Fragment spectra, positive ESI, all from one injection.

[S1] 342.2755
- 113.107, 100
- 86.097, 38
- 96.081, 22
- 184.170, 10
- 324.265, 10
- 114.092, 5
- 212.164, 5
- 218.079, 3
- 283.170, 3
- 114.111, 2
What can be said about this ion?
C18H36N3O3+; most likely C18H35N3O3 as [M+H]+. No structure assigned. Likely class: Carboxylic acids and derivatives. Retention time: 3.2 min.
Annotated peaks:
  324.265: C18H34N3O2+ loss of H2O
  212.164: C12H22NO2+ loss of C6H14N2O
  184.170: C11H22NO+ loss of C7H14N2O2
  114.092: C6H12NO+
  113.107: C6H13N2+
  96.081: C6H10N+
  86.097: C5H12N+

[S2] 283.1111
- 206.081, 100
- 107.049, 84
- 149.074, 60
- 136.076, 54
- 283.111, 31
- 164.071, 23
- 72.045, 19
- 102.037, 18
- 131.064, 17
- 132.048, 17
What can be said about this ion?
C13H19N2O3S+; most likely C13H18N2O3S as [M+H]+. No structure assigned. Retention time: 3.2 min.
Chance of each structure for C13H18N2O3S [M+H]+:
  O=C(CCN=C(O)Cc1ccc(O)cc1)NCCS (in silico) (12%)
  not listed (88%)
Annotated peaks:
  283.111: precursor
  206.081: C11H12NO3+ loss of C2H7NS
  164.071: C9H10NO2+ loss of C4H9NOS
  149.074: C5H13N2OS+ loss of C8H6O2
  136.076: C8H10NO+ loss of C5H9NO2S
  132.048: C5H10NOS+ loss of C8H9NO2
  131.064: C5H11N2S+ loss of C8H8O3
  107.049: C7H7O+ loss of C6H12N2O2S
  102.037: C4H8NS+ loss of C9H11NO3
  72.045: C3H6NO+

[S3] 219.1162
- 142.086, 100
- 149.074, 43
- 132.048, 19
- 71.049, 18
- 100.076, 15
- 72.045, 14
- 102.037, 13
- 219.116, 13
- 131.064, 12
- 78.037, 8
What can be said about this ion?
C9H19N2O2S+; most likely C9H18N2O2S as [M+H]+. No structure assigned. Likely class: Carboxylic acids and derivatives. Retention time: 3.4 min.
Chance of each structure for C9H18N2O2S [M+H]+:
  CC(C)C(=O)NCCC(=O)NCCS (in silico) (16%)
  N-[3-oxo-3-(2-sulfanylethylamino)propyl]butanamide, CCCC(=O)NCCC(=O)NCCS (8%)
  not listed (76%)
Annotated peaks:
  219.116: precursor
  149.074: C5H13N2OS+ loss of C4H6O
  142.086: C7H12NO2+ loss of C2H7NS
  132.048: C5H10NOS+ loss of C4H9NO
  131.064: C5H11N2S+ loss of C4H8O2
  102.037: C4H8NS+ loss of C5H11NO2
  100.076: C5H10NO+ loss of C4H9NOS
  78.037: C2H8NS+ loss of C7H11NO2
  72.045: C3H6NO+ loss of C6H13NOS
  71.049: C4H7O+ loss of C5H12N2OS

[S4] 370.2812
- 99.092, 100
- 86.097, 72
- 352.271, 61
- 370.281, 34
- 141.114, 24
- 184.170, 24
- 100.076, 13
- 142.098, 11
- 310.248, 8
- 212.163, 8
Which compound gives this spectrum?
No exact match. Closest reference: leupeptin, CC(=O)NC(CC(C)C)C(=O)NC(CC(C)C)C(=O)NC(C=O)CCCN=C(N)N ([M+H]+ 427.3027), shifted by -57.0215 (-C2H3NO). Ion C18H36N5O3+, neutral C18H35N5O3. The link is tentative. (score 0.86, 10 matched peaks). Retention time: 3.4 min.
Annotated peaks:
  370.281: precursor
  352.271: C18H34N5O2+ loss of H2O
  310.248: C17H32N3O2+ loss of CH4N2O
  142.098: C6H12N3O+
  141.114: C6H13N4+
  100.076: C5H10NO+
  99.092: C5H11N2+
  86.097: C5H12N+

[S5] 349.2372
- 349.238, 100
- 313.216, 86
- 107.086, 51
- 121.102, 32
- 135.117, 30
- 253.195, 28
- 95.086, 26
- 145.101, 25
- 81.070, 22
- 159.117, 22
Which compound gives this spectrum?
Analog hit: cholic acid | CC(CCC(=O)O)C1CCC2C3C(O)CC4CC(O)CCC4(C)C3CC(O)C12C | [M+H-H2O]+ | delta -42.0470 | -C3H6. That gives C21H33O4+. The formula is firmer than the structure. Retention time: 3.5 min.
Annotated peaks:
  349.238: precursor
  313.216: C21H29O2+ loss of 2 H2O
  159.117: C12H15+ loss of C9H18O4
  145.101: C11H13+
  135.117: C10H15+
  121.102: C9H13+
  107.086: C8H11+
  95.086: C7H11+
  81.070: C6H9+

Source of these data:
Organism: Rattus norvegicus
MS platform: Q Exactive
Preparation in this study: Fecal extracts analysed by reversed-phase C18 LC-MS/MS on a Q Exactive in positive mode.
Treatment: prebiotic diet
Setting: normal light-dark cycle
Material: feces
Title: ONR Primary - Rat - fecal
